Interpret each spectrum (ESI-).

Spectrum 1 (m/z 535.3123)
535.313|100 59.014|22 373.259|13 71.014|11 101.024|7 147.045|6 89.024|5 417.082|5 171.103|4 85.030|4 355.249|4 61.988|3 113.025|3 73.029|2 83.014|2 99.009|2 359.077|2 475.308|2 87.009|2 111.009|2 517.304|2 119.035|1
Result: Ion formula C26H47O11-; adduct and structure open. (p = 0.99). Energy setting: 27.5.
Peak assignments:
  59.014 C2H3O2-
  71.014 C3H3O2-
  73.029 C3H5O2-
  83.014 C4H3O2-
  85.030 C4H5O2-
  87.009 C3H3O3-
  89.024 C3H5O3-
  99.009 C4H3O3-
  101.024 C4H5O3-
  111.009 C5H3O3-
  113.025 C5H5O3-
  119.035 C4H7O4-
  147.045 C9H7O2-
  171.103 C9H15O3-
  355.249 C20H35O5- (C6H12O6 lost)
  373.259 C20H37O6- (C6H10O5 lost)
  517.304 C26H45O10- (H2O lost)
  535.313 C26H47O11- (precursor)

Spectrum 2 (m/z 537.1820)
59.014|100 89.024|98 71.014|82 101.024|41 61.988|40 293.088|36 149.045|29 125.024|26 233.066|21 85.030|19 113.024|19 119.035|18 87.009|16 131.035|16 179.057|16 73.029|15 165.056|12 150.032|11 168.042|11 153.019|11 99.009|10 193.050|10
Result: Ion formula C22H33O15-; adduct and structure open. (p = 1.00). Energy setting: 27.5.
Peak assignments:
  59.014 C2H3O2-
  71.014 C3H3O2-
  73.029 C3H5O2-
  85.030 C4H5O2-
  87.009 C3H3O3-
  89.024 C3H5O3-
  99.009 C4H3O3-
  101.024 C4H5O3-
  113.024 C5H5O3-
  119.035 C4H7O4-
  125.024 C6H5O3-
  131.035 C5H7O4-
  149.045 C5H9O5-
  150.032 C8H6O3-•
  153.019 C7H5O4-
  165.056 C9H9O3-
  168.042 C8H8O4-•
  179.057 C6H11O6-
  193.050 C10H9O4-
  293.088 C11H17O9-

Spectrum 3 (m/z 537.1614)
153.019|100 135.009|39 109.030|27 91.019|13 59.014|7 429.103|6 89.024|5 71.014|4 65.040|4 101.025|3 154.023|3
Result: Ion C25H29O13-, likely [M-H]- of C25H30O13; structure open. (p = 1.00). Energy setting: 27.5.
Peak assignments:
  59.014 C2H3O2-
  65.040 C5H5-
  71.014 C3H3O2-
  89.024 C3H5O3-
  109.030 C6H5O2-
  153.019 C7H5O4-
Ranked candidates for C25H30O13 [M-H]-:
  O=C(OCc1ccccc1)c1c(O)cccc1OC1OC(COC2OCC(O)(CO)C2O)C(O)C(O)C1O 8%
  O=C(OCc1ccccc1)c1c(O)cccc1OC1OC(CO)C(O)C(O)C1OC1OCC(O)(CO)C1O 6%
  something else 86%

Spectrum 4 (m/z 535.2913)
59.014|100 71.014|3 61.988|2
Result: Ion formula probably C29H43O9-. (p = 0.56). Energy setting: 27.5.
Peak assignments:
  59.014 C2H3O2-

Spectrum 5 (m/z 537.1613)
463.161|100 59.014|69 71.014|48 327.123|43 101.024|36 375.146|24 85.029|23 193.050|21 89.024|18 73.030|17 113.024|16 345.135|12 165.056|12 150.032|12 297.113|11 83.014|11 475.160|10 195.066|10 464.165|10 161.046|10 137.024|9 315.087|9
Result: Ion C25H29O13-, likely [M-H]- of C25H30O13; structure open. (p = 0.96). Energy setting: 27.5.
Peak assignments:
  59.014 C2H3O2-
  71.014 C3H3O2-
  73.030 C3H5O2-
  83.014 C4H3O2-
  85.029 C4H5O2-
  89.024 C3H5O3-
  101.024 C4H5O3-
  113.024 C5H5O3-
  137.024 C7H5O3-
  150.032 C8H6O3-•
  161.046 C6H9O5-
  165.056 C9H9O3-
  193.050 C10H9O4-
  345.135 C19H21O6- (C6H8O7 lost)
  375.146 C20H23O7- (C5H6O6 lost)
  463.161 C23H27O10- (C2H2O3 lost)

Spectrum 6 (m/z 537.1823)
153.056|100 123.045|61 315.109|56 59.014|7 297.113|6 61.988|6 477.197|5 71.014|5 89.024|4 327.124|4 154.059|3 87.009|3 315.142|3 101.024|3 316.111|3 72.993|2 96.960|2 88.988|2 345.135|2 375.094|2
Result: Ion C22H33O15-, likely [M+CH3COO]- of C20H30O13; structure open. (p = 0.94). Energy setting: 27.5.
Peak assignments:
  59.014 C2H3O2-
  71.014 C3H3O2-
  89.024 C3H5O3-
  123.045 C7H7O2-
  153.056 C8H9O3-
  315.109 C14H19O8-
Ranked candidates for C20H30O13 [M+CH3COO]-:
  OCCc1ccc(OC2OC(CO)C(O)C(O)C2O)c(OC2OC(CO)C(O)C(O)C2O)c1 (in silico) 12%
  something else 88%

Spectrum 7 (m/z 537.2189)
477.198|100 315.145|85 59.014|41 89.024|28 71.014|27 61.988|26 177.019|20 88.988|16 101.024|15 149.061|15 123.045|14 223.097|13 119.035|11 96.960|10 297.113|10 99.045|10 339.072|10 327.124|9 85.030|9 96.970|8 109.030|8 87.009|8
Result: Ion formula C23H37O14-; adduct and structure open. (p = 0.97). Energy setting: 27.5.
Peak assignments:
  59.014 C2H3O2-
  71.014 C3H3O2-
  85.030 C4H5O2-
  87.009 C3H3O3-
  88.988 C2HO4-
  89.024 C3H5O3-
  99.045 C5H7O2-
  101.024 C4H5O3-
  109.030 C6H5O2-
  119.035 C4H7O4-
  123.045 C7H7O2-
  149.061 C9H9O2-
  177.019 C9H5O4-
  315.145 C15H23O7-
  477.198 C21H33O12- (C2H4O2 lost)

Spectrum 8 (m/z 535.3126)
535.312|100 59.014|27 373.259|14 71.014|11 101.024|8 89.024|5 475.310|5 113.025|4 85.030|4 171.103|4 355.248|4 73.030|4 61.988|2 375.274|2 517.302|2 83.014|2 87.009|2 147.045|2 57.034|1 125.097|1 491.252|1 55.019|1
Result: Ion C26H47O11-, likely [M-H]- of C26H48O11; structure open. (p = 0.95). Energy setting: 27.5.
Peak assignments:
  55.019 C3H3O-
  57.034 C3H5O-
  59.014 C2H3O2-
  71.014 C3H3O2-
  73.030 C3H5O2-
  83.014 C4H3O2-
  85.030 C4H5O2-
  87.009 C3H3O3-
  89.024 C3H5O3-
  101.024 C4H5O3-
  113.025 C5H5O3-
  125.097 C8H13O-
  147.045 C9H7O2-
  171.103 C9H15O3-
  373.259 C20H37O6- (C6H10O5 lost)
  491.252 C23H39O11- (C3H8 lost)
  517.302 C26H45O10- (H2O lost)
  535.312 C26H47O11- (precursor)

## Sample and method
Source given for the study: Euonymus alatus
Acquired on: Q Exactive
Title: Reference metabolome of Euonymus alatus, several tissues, redundant spectra removed
